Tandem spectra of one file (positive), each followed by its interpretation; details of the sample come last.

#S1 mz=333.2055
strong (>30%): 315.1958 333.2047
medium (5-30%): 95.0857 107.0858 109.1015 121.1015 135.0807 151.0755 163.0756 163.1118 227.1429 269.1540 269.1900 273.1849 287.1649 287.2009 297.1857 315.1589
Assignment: The ion is C20H29O4+. Estimated probability 1.00. Observed at 966 s.
Assigned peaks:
- m/z 95.0857 C7H11+
- m/z 107.0858 C8H11+
- m/z 109.1015 C8H13+
- m/z 121.1015 C9H13+
- m/z 135.0807 C9H11O+
- m/z 151.0755 C9H11O2+
- m/z 163.0756 C10H11O2+
- m/z 163.1118 C11H15O+
- m/z 227.1429 C16H19O+
- m/z 269.1540 C18H21O2+ (C2H8O2 lost)
- m/z 269.1900 C19H25O+ (CH2O2 + H2O lost)
- m/z 273.1849 C18H25O2+ (C2H4O2 lost)
- m/z 287.1649 C18H23O3+ (C2H6O lost)
- m/z 287.2009 C19H27O2+ (CH2O2 lost)
- m/z 297.1857 C20H25O2+ (2 H2O lost)
- m/z 315.1958 C20H27O3+ (H2O lost)
- m/z 333.2047 C20H29O4+ (precursor)

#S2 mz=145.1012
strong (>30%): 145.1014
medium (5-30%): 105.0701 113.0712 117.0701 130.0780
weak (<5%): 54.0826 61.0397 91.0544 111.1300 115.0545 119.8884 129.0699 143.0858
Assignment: The ion is C11H13+. Estimated probability 1.00. Observed at 930 s.
Assigned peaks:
- m/z 91.0544 C7H7+ (C4H6 lost)
- m/z 105.0701 C8H9+ (C3H4 lost)
- m/z 115.0545 C9H7+ (C2H6 lost)
- m/z 117.0701 C9H9+ (C2H4 lost)
- m/z 129.0699 C10H9+ (CH4 lost)
- m/z 130.0780 C10H10+•
- m/z 145.1014 C11H13+ (precursor)

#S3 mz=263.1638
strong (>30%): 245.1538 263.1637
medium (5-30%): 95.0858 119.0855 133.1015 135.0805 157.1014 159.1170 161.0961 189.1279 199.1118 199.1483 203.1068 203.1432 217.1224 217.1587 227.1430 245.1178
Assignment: The ion is C16H23O3+. Estimated probability 1.00. Observed at 916 s.
Assigned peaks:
- m/z 95.0858 C7H11+
- m/z 119.0855 C9H11+
- m/z 133.1015 C10H13+
- m/z 135.0805 C9H11O+
- m/z 157.1014 C12H13+
- m/z 159.1170 C12H15+
- m/z 161.0961 C11H13O+
- m/z 189.1279 C13H17O+ (C3H6O2 lost)
- m/z 199.1118 C14H15O+ (C2H8O2 lost)
- m/z 199.1483 C15H19+ (CH2O2 + H2O lost)
- m/z 203.1068 C13H15O2+ (C3H8O lost)
- m/z 203.1432 C14H19O+ (C2H4O2 lost)
- m/z 217.1224 C14H17O2+ (C2H6O lost)
- m/z 217.1587 C15H21O+ (CH2O2 lost)
- m/z 227.1430 C16H19O+ (2 H2O lost)
- m/z 245.1538 C16H21O2+ (H2O lost)
- m/z 263.1637 C16H23O3+ (precursor)

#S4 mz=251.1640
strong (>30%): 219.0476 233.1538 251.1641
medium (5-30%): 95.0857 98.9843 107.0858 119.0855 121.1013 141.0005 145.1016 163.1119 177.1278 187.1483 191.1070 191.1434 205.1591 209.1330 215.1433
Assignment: C15H23O3+; most likely C15H22O3 as [M+H]+. No structure assigned. Estimated probability 0.93. Observed at 961 s.
Assigned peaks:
- m/z 95.0857 C7H11+
- m/z 107.0858 C8H11+
- m/z 119.0855 C9H11+
- m/z 121.1013 C9H13+
- m/z 145.1016 C11H13+
- m/z 163.1119 C11H15O+ (C4H8O2 lost)
- m/z 177.1278 C12H17O+ (C3H6O2 lost)
- m/z 187.1483 C14H19+ (CH2O2 + H2O lost)
- m/z 191.1070 C12H15O2+ (C3H8O lost)
- m/z 191.1434 C13H19O+ (C2H4O2 lost)
- m/z 205.1591 C14H21O+ (CH2O2 lost)
- m/z 215.1433 C15H19O+ (2 H2O lost)
- m/z 233.1538 C15H21O2+ (H2O lost)
- m/z 251.1641 C15H23O3+ (precursor)

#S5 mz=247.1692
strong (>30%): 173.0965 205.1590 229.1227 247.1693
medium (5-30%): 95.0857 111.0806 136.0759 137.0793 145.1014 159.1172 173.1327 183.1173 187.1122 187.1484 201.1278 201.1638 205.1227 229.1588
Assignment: The ion is C16H23O2+. Estimated probability 0.99. Observed at 975 s.
Assigned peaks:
- m/z 95.0857 C7H11+
- m/z 111.0806 C7H11O+
- m/z 145.1014 C11H13+
- m/z 159.1172 C12H15+ (C4H8O2 lost)
- m/z 173.0965 C12H13O+ (C4H10O lost)
- m/z 173.1327 C13H17+ (C3H6O2 lost)
- m/z 183.1173 C14H15+ (C2H8O2 lost)
- m/z 187.1122 C13H15O+ (C3H8O lost)
- m/z 187.1484 C14H19+ (C2H4O2 lost)
- m/z 201.1278 C14H17O+ (C2H6O lost)
- m/z 201.1638 C15H21+ (CH2O2 lost)
- m/z 205.1227 C13H17O2+ (C3H6 lost)
- m/z 205.1590 C14H21O+ (C2H2O lost)
- m/z 229.1588 C16H21O+ (H2O lost)
- m/z 247.1693 C16H23O2+ (precursor)

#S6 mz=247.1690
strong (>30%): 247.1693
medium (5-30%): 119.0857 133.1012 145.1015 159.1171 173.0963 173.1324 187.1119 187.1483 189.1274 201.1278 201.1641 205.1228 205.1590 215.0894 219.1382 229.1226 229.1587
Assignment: The ion is C16H23O2+. Estimated probability 0.99. Observed at 941 s.
Assigned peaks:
- m/z 119.0857 C9H11+
- m/z 133.1012 C10H13+
- m/z 145.1015 C11H13+
- m/z 159.1171 C12H15+ (C4H8O2 lost)
- m/z 173.0963 C12H13O+ (C4H10O lost)
- m/z 173.1324 C13H17+ (C3H6O2 lost)
- m/z 187.1119 C13H15O+ (C3H8O lost)
- m/z 187.1483 C14H19+ (C2H4O2 lost)
- m/z 189.1274 C13H17O+ (C3H6O lost)
- m/z 201.1278 C14H17O+ (C2H6O lost)
- m/z 201.1641 C15H21+ (CH2O2 lost)
- m/z 205.1228 C13H17O2+ (C3H6 lost)
- m/z 205.1590 C14H21O+ (C2H2O lost)
- m/z 219.1382 C14H19O2+ (C2H4 lost)
- m/z 229.1587 C16H21O+ (H2O lost)
- m/z 247.1693 C16H23O2+ (precursor)

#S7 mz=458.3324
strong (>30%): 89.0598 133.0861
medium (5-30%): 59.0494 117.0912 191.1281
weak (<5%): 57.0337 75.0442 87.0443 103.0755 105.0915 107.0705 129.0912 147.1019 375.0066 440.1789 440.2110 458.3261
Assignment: C21H48NO9+; most likely C21H44O9 as [M+NH4]+. No structure assigned. Likely class: Organooxygen compounds. Estimated probability 0.97. Observed at 941 s.
Structure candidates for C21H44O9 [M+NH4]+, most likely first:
- CC(CO)OCC(C)OCC(C)OCC(C)OCC(C)OCCOCCOCCO (in silico): 0.09
- CC(O)COC(C)COC(C)COC(C)COC(C)COCCOCCOCCO (in silico): 0.04
- other: 0.87
Assigned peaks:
- m/z 59.0494 C3H7O+
- m/z 89.0598 C4H9O2+
- m/z 103.0755 C5H11O2+
- m/z 117.0912 C6H13O2+
- m/z 133.0861 C6H13O3+
- m/z 191.1281 C9H19O4+

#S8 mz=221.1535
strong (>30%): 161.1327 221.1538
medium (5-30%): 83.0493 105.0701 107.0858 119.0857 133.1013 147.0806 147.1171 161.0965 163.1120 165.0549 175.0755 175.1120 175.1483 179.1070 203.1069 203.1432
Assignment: The ion is C14H21O2+. Estimated probability 0.99. Observed at 912 s.
Assigned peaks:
- m/z 83.0493 C5H7O+
- m/z 105.0701 C8H9+
- m/z 107.0858 C8H11+
- m/z 119.0857 C9H11+
- m/z 133.1013 C10H13+ (C4H8O2 lost)
- m/z 147.0806 C10H11O+ (C4H10O lost)
- m/z 147.1171 C11H15+ (C3H6O2 lost)
- m/z 161.0965 C11H13O+ (C3H8O lost)
- m/z 161.1327 C12H17+ (C2H4O2 lost)
- m/z 163.1120 C11H15O+ (C3H6O lost)
- m/z 175.1120 C12H15O+ (C2H6O lost)
- m/z 175.1483 C13H19+ (CH2O2 lost)
- m/z 179.1070 C11H15O2+ (C3H6 lost)
- m/z 203.1432 C14H19O+ (H2O lost)
- m/z 221.1538 C14H21O2+ (precursor)

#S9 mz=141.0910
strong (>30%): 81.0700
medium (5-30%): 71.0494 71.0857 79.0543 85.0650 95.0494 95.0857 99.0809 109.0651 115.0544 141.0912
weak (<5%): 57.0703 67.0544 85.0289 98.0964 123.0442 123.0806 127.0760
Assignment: The ion is C8H13O2+. Estimated probability 1.00. Observed at 978 s.
Assigned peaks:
- m/z 71.0494 C4H7O+ (C4H6O lost)
- m/z 71.0857 C5H11+ (C3H2O2 lost)
- m/z 79.0543 C6H7+ (C2H6O2 lost)
- m/z 81.0700 C6H9+ (C2H4O2 lost)
- m/z 85.0650 C5H9O+ (C3H4O lost)
- m/z 95.0494 C6H7O+ (C2H6O lost)
- m/z 95.0857 C7H11+ (CH2O2 lost)
- m/z 99.0809 C6H11O+ (C2H2O lost)
- m/z 109.0651 C7H9O+ (CH4O lost)
- m/z 123.0806 C8H11O+ (H2O lost)
- m/z 141.0912 C8H13O2+ (precursor)

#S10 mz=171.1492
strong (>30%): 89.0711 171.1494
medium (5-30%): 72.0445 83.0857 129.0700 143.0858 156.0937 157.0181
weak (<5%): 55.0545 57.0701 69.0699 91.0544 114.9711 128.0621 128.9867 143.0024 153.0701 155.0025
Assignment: C9H19N2O+; most likely C9H18N2O as [M+H]+. No structure assigned. Estimated probability 0.95. Observed at 985 s.
Structure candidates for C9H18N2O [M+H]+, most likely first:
- 3-Cyclohexyl-1,1-dimethylurea, CN(C)C(=O)NC1CCCCC1: 0.31
- other: 0.69
Assigned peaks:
- m/z 72.0445 C3H6NO+ (C6H13N lost)
- m/z 83.0857 C6H11+ (C3H8N2O lost)
- m/z 89.0711 C3H9N2O+ (C6H10 lost)
- m/z 171.1494 C9H19N2O+ (precursor)

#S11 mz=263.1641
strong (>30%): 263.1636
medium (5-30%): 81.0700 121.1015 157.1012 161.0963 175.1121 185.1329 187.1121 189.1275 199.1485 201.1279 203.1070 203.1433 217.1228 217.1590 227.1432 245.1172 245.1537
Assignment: The ion is C16H23O3+. Estimated probability 1.00. Observed at 966 s.
Assigned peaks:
- m/z 81.0700 C6H9+
- m/z 121.1015 C9H13+
- m/z 157.1012 C12H13+
- m/z 161.0963 C11H13O+
- m/z 175.1121 C12H15O+ (C4H8O2 lost)
- m/z 185.1329 C14H17+ (C2H6O3 lost)
- m/z 187.1121 C13H15O+ (C3H8O2 lost)
- m/z 189.1275 C13H17O+ (C3H6O2 lost)
- m/z 199.1485 C15H19+ (CH2O2 + H2O lost)
- m/z 201.1279 C14H17O+ (C2H6O2 lost)
- m/z 203.1070 C13H15O2+ (C3H8O lost)
- m/z 203.1433 C14H19O+ (C2H4O2 lost)
- m/z 217.1228 C14H17O2+ (C2H6O lost)
- m/z 217.1590 C15H21O+ (CH2O2 lost)
- m/z 227.1432 C16H19O+ (2 H2O lost)
- m/z 245.1537 C16H21O2+ (H2O lost)
- m/z 263.1636 C16H23O3+ (precursor)

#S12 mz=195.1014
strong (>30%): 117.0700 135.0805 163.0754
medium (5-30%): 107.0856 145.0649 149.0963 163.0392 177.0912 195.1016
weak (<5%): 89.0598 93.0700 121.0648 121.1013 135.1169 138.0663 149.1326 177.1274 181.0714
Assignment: The ion is C11H15O3+. Estimated probability 1.00. Observed at 989 s.
Assigned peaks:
- m/z 107.0856 C8H11+ (C3H4O3 lost)
- m/z 117.0700 C9H9+ (C2H6O3 lost)
- m/z 135.0805 C9H11O+ (C2H4O2 lost)
- m/z 145.0649 C10H9O+ (CH6O2 lost)
- m/z 149.0963 C10H13O+ (CH2O2 lost)
- m/z 163.0754 C10H11O2+ (CH4O lost)
- m/z 177.0912 C11H13O2+ (H2O lost)
- m/z 195.1016 C11H15O3+ (precursor)

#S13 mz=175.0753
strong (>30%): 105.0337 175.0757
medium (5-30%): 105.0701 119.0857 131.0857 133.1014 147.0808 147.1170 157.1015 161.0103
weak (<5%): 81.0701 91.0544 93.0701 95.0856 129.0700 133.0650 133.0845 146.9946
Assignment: The ion is C11H11O2+. Estimated probability 0.98. Observed at 963 s.
Assigned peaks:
- m/z 91.0544 C7H7+ (C4H4O2 lost)
- m/z 105.0337 C7H5O+ (C4H6O lost)
- m/z 105.0701 C8H9+ (C3H2O2 lost)
- m/z 119.0857 C9H11+ (C2O2 lost)
- m/z 129.0700 C10H9+ (CH2O2 lost)
- m/z 131.0857 C10H11+ (CO2 lost)
- m/z 133.0650 C9H9O+ (C2H2O lost)
- m/z 147.0808 C10H11O+ (CO lost)
- m/z 175.0757 C11H11O2+ (precursor)

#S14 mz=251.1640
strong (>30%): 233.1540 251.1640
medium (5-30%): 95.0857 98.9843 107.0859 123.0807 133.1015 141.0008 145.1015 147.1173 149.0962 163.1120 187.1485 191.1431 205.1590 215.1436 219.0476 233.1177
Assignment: C15H23O3+; most likely C15H22O3 as [M+H]+. No structure assigned. Estimated probability 0.93. Observed at 927 s.
Assigned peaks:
- m/z 95.0857 C7H11+
- m/z 107.0859 C8H11+
- m/z 123.0807 C8H11O+
- m/z 133.1015 C10H13+
- m/z 145.1015 C11H13+
- m/z 147.1173 C11H15+
- m/z 149.0962 C10H13O+
- m/z 163.1120 C11H15O+ (C4H8O2 lost)
- m/z 187.1485 C14H19+ (CH2O2 + H2O lost)
- m/z 191.1431 C13H19O+ (C2H4O2 lost)
- m/z 205.1590 C14H21O+ (CH2O2 lost)
- m/z 215.1436 C15H19O+ (2 H2O lost)
- m/z 233.1540 C15H21O2+ (H2O lost)
- m/z 251.1640 C15H23O3+ (precursor)

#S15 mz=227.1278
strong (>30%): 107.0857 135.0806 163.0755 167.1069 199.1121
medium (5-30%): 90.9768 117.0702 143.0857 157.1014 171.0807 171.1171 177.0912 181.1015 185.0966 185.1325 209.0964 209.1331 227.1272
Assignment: C12H19O4+; most likely C12H18O4 as [M+H]+. No structure assigned. Estimated probability 0.95. Observed at 989 s.
Assigned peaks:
- m/z 107.0857 C8H11+
- m/z 117.0702 C9H9+
- m/z 135.0806 C9H11O+ (C3H8O3 lost)
- m/z 143.0857 C11H11+ (CH8O4 lost)
- m/z 163.0755 C10H11O2+ (C2H8O2 lost)
- m/z 167.1069 C10H15O2+ (C2H4O2 lost)
- m/z 177.0912 C11H13O2+ (CH6O2 lost)
- m/z 227.1272 C12H19O4+ (precursor)

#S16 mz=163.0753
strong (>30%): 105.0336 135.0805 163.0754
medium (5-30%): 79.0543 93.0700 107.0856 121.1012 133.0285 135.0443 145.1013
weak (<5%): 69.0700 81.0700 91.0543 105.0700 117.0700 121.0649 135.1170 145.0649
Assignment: The ion is C10H11O2+. Estimated probability 1.00. Observed at 987 s.
Assigned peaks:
- m/z 79.0543 C6H7+ (C4H4O2 lost)
- m/z 93.0700 C7H9+ (C3H2O2 lost)
- m/z 105.0336 C7H5O+ (C3H6O lost)
- m/z 107.0856 C8H11+ (C2O2 lost)
- m/z 117.0700 C9H9+ (CH2O2 lost)
- m/z 133.0285 C8H5O2+ (C2H6 lost)
- m/z 135.0443 C8H7O2+ (C2H4 lost)
- m/z 135.0805 C9H11O+ (CO lost)
- m/z 163.0754 C10H11O2+ (precursor)

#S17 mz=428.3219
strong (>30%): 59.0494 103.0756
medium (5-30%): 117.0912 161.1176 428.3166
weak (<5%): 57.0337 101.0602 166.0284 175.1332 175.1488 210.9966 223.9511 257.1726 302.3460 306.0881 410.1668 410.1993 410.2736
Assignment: C20H46NO8+; most likely C20H42O8 as [M+NH4]+. No structure assigned. Estimated probability 0.97. Observed at 975 s.
Structure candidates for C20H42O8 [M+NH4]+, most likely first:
- CC(O)COC(C)COC(C)COC(C)COC(C)COC(C)COCCO (in silico): 0.13
- CC(CO)OCC(C)OCC(C)OCC(C)OCC(C)OCC(C)OCCO (in silico): 0.04
- other: 0.83
Assigned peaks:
- m/z 57.0337 C3H5O+
- m/z 59.0494 C3H7O+
- m/z 103.0756 C5H11O2+
- m/z 117.0912 C6H13O2+
- m/z 161.1176 C8H17O3+

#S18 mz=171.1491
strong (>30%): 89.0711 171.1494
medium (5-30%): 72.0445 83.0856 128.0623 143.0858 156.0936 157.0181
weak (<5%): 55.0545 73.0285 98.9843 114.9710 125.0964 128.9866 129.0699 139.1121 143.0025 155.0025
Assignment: C9H19N2O+; most likely C9H18N2O as [M+H]+. No structure assigned. Estimated probability 0.95. Observed at 953 s.
Structure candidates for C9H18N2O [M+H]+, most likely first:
- 3-Cyclohexyl-1,1-dimethylurea, CN(C)C(=O)NC1CCCCC1: 0.31
- other: 0.69
Assigned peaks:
- m/z 72.0445 C3H6NO+ (C6H13N lost)
- m/z 83.0856 C6H11+ (C3H8N2O lost)
- m/z 89.0711 C3H9N2O+ (C6H10 lost)
- m/z 171.1494 C9H19N2O+ (precursor)

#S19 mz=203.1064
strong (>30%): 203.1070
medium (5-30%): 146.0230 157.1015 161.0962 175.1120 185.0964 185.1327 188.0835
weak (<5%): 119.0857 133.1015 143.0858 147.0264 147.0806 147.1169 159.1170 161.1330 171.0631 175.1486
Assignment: The ion is C13H15O2+. Estimated probability 0.98. Observed at 942 s.
Assigned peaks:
- m/z 119.0857 C9H11+ (C4H4O2 lost)
- m/z 133.1015 C10H13+ (C3H2O2 lost)
- m/z 143.0858 C11H11+ (C2H4O2 lost)
- m/z 147.0806 C10H11O+ (C3H4O lost)
- m/z 147.1169 C11H15+ (C2O2 lost)
- m/z 157.1015 C12H13+ (CH2O2 lost)
- m/z 159.1170 C12H15+ (CO2 lost)
- m/z 161.0962 C11H13O+ (C2H2O lost)
- m/z 175.1120 C12H15O+ (CO lost)
- m/z 185.0964 C13H13O+ (H2O lost)
- m/z 188.0835 C12H12O2+•
- m/z 203.1070 C13H15O2+ (precursor)

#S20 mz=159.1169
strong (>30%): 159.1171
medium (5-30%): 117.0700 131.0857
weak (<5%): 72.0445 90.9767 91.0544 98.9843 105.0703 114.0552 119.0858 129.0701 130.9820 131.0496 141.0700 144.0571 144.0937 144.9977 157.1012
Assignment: The ion is C12H15+. Estimated probability 1.00. Observed at 913 s.
Assigned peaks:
- m/z 91.0544 C7H7+ (C5H8 lost)
- m/z 105.0703 C8H9+ (C4H6 lost)
- m/z 117.0700 C9H9+ (C3H6 lost)
- m/z 119.0858 C9H11+ (C3H4 lost)
- m/z 131.0857 C10H11+ (C2H4 lost)
- m/z 144.0937 C11H12+•
- m/z 159.1171 C12H15+ (precursor)

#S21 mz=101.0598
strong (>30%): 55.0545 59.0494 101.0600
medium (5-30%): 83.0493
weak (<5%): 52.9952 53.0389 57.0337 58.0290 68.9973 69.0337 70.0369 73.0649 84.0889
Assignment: The ion is C5H9O2+. Estimated probability 1.00. Observed at 936 s.
Assigned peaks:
- m/z 55.0545 C4H7+ (CH2O2 lost)
- m/z 59.0494 C3H7O+ (C2H2O lost)
- m/z 83.0493 C5H7O+ (H2O lost)
- m/z 101.0600 C5H9O2+ (precursor)

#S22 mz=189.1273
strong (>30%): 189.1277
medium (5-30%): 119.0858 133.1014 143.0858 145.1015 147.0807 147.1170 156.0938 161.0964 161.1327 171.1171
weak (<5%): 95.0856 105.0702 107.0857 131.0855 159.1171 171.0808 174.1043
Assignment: The ion is C13H17O+. Estimated probability 1.00. Observed at 953 s.
Assigned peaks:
- m/z 95.0856 C7H11+ (C6H6O lost)
- m/z 105.0702 C8H9+ (C5H8O lost)
- m/z 107.0857 C8H11+ (C5H6O lost)
- m/z 119.0858 C9H11+ (C4H6O lost)
- m/z 131.0855 C10H11+ (C3H6O lost)
- m/z 133.1014 C10H13+ (C3H4O lost)
- m/z 143.0858 C11H11+ (C2H6O lost)
- m/z 145.1015 C11H13+ (C2H4O lost)
- m/z 147.0807 C10H11O+ (C3H6 lost)
- m/z 147.1170 C11H15+ (C2H2O lost)
- m/z 156.0938 C12H12+•
- m/z 159.1171 C12H15+ (CH2O lost)
- m/z 161.0964 C11H13O+ (C2H4 lost)
- m/z 161.1327 C12H17+ (CO lost)
- m/z 171.1171 C13H15+ (H2O lost)
- m/z 174.1043 C12H14O+•
- m/z 189.1277 C13H17O+ (precursor)

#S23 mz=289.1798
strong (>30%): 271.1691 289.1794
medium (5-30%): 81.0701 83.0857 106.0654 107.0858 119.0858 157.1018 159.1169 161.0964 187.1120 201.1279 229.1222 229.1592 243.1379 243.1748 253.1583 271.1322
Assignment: The ion is C18H25O3+. Estimated probability 0.99. Observed at 966 s.
Assigned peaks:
- m/z 81.0701 C6H9+
- m/z 83.0857 C6H11+
- m/z 107.0858 C8H11+
- m/z 119.0858 C9H11+
- m/z 157.1018 C12H13+
- m/z 159.1169 C12H15+
- m/z 161.0964 C11H13O+
- m/z 187.1120 C13H15O+
- m/z 201.1279 C14H17O+ (C4H8O2 lost)
- m/z 229.1222 C15H17O2+ (C3H8O lost)
- m/z 229.1592 C16H21O+ (C2H4O2 lost)
- m/z 243.1379 C16H19O2+ (C2H6O lost)
- m/z 243.1748 C17H23O+ (CH2O2 lost)
- m/z 253.1583 C18H21O+ (2 H2O lost)
- m/z 271.1691 C18H23O2+ (H2O lost)
- m/z 289.1794 C18H25O3+ (precursor)

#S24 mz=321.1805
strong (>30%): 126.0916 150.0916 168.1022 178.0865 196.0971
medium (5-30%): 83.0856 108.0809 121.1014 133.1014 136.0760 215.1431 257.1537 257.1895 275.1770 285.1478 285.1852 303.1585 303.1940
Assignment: C17H25N2O4+; most likely C17H24N2O4 as [M+H]+. No structure assigned. Estimated probability 0.87. Observed at 920 s.
Assigned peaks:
- m/z 83.0856 C6H11+
- m/z 108.0809 C7H10N+
- m/z 121.1014 C9H13+
- m/z 126.0916 C7H12NO+
- m/z 133.1014 C10H13+
- m/z 136.0760 C8H10NO+
- m/z 150.0916 C9H12NO+
- m/z 168.1022 C9H14NO2+
- m/z 178.0865 C10H12NO2+
- m/z 196.0971 C10H14NO3+
- m/z 215.1431 C15H19O+
- m/z 275.1770 C16H23N2O2+ (CH2O2 lost)

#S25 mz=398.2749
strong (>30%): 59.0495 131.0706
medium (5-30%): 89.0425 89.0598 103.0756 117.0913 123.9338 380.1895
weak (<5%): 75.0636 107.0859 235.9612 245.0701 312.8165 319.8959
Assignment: C18H40NO8+; most likely C18H36O8 as [M+NH4]+. No structure assigned. Likely class: Organooxygen compounds. Estimated probability 0.96. Observed at 962 s.
Structure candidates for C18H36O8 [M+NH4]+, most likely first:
- CC(O)COC(C)COC(C)COC(C)COC(C)COC(C)C(=O)O (in silico): 0.20
- CC(O)COC(C)COC(C)COC(C)C(=O)OC(C)COC(C)CO: 0.03
- other: 0.77
Assigned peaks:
- m/z 59.0495 C3H7O+
- m/z 89.0598 C4H9O2+
- m/z 103.0756 C5H11O2+
- m/z 107.0859 C8H11+
- m/z 117.0913 C6H13O2+
- m/z 131.0706 C6H11O3+

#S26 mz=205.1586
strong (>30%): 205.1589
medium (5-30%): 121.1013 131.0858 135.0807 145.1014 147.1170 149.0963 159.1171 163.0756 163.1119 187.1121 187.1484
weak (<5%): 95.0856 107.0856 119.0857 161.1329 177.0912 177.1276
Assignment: The ion is C14H21O+. Estimated probability 1.00. Observed at 942 s.
Assigned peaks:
- m/z 95.0856 C7H11+
- m/z 107.0856 C8H11+ (C6H10O lost)
- m/z 119.0857 C9H11+ (C5H10O lost)
- m/z 121.1013 C9H13+ (C5H8O lost)
- m/z 131.0858 C10H11+ (C4H10O lost)
- m/z 135.0807 C9H11O+ (C5H10 lost)
- m/z 145.1014 C11H13+ (C3H8O lost)
- m/z 147.1170 C11H15+ (C3H6O lost)
- m/z 149.0963 C10H13O+ (C4H8 lost)
- m/z 159.1171 C12H15+ (C2H6O lost)
- m/z 161.1329 C12H17+ (C2H4O lost)
- m/z 163.1119 C11H15O+ (C3H6 lost)
- m/z 177.1276 C12H17O+ (C2H4 lost)
- m/z 187.1484 C14H19+ (H2O lost)
- m/z 205.1589 C14H21O+ (precursor)

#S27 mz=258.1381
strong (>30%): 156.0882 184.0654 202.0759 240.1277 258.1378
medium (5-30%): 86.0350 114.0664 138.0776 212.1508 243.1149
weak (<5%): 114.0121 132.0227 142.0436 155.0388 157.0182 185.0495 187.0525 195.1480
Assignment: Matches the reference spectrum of Terbutrynesulfoxide. Formula C10H19N5OS, ion [M+H]+, structure CCNc1nc(NC(C)(C)C)nc(S(C)=O)n1. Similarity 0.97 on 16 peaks. Observed at 987 s.
Assigned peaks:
- m/z 114.0664 C4H8N3O+
- m/z 132.0227 C3H6N3OS+
- m/z 138.0776 C5H8N5+
- m/z 142.0436 C5H8N3S+
- m/z 155.0388 C5H7N4S+
- m/z 156.0882 C5H10N5O+
- m/z 157.0182 C4H5N4OS+
- m/z 184.0654 C6H10N5S+ (C4H10O lost)
- m/z 185.0495 C6H9N4OS+ (*c1nc(NCC)nc(S(C)=O)n1)
- m/z 202.0759 C6H12N5OS+ (*Nc1nc(NCC)nc(S(C)=O)n1)
- m/z 212.1508 C9H18N5O+ (CH2S lost)
- m/z 240.1277 C10H18N5S+ (H2O lost)
- m/z 258.1378 C10H20N5OS+ (precursor)

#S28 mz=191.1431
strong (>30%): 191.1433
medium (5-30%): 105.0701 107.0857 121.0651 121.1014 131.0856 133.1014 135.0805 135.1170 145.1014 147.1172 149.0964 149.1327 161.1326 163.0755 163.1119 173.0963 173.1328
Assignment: The ion is C13H19O+. Estimated probability 1.00. Observed at 918 s.
Assigned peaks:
- m/z 105.0701 C8H9+ (C5H10O lost)
- m/z 107.0857 C8H11+ (C5H8O lost)
- m/z 121.0651 C8H9O+ (C5H10 lost)
- m/z 121.1014 C9H13+ (C4H6O lost)
- m/z 131.0856 C10H11+ (C3H8O lost)
- m/z 133.1014 C10H13+ (C3H6O lost)
- m/z 135.0805 C9H11O+ (C4H8 lost)
- m/z 135.1170 C10H15+ (C3H4O lost)
- m/z 145.1014 C11H13+ (C2H6O lost)
- m/z 147.1172 C11H15+ (C2H4O lost)
- m/z 149.0964 C10H13O+ (C3H6 lost)
- m/z 149.1327 C11H17+ (C2H2O lost)
- m/z 161.1326 C12H17+ (CH2O lost)
- m/z 163.1119 C11H15O+ (C2H4 lost)
- m/z 173.1328 C13H17+ (H2O lost)
- m/z 191.1433 C13H19O+ (precursor)

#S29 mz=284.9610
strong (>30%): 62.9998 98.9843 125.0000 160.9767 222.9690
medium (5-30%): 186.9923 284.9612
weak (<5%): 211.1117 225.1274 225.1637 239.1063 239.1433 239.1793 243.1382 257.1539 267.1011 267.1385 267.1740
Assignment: Level 2: Tris(2-chloroethyl) phosphate | C6H12Cl3O4P | [M+H]+ | O=P(OCCCl)(OCCCl)OCCCl. Belongs to Organic acids and derivatives > Organic phosphoric acids and derivatives. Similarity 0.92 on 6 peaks. Observed at 918 s.

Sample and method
Mass spectrometer: Q Exactive HF
Run details: method: LC-HRMS Q Exactive HF, positive mode; setting: river, Luxembourg monitoring; material: river surface water; extract: solid-phase extraction (HLB disk), acetonitrile/water 10:90
Dataset: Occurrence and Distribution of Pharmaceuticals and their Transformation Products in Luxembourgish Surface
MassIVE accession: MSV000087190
